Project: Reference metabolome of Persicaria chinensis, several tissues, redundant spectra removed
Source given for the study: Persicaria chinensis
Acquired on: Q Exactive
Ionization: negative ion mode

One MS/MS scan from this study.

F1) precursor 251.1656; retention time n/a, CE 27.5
strong (>30%): 251.1660 [precursor]
medium (5-30%): 235.1162 193.0866 [C11H13O3- (loss of C4H10)] 189.1655 [C14H21- (loss of CH2O3)] 165.0925 [C10H13O2- (loss of C5H10O)] 135.0094 110.9095
Ion formula C15H23O3-; adduct and structure open. Confidence 0.97.
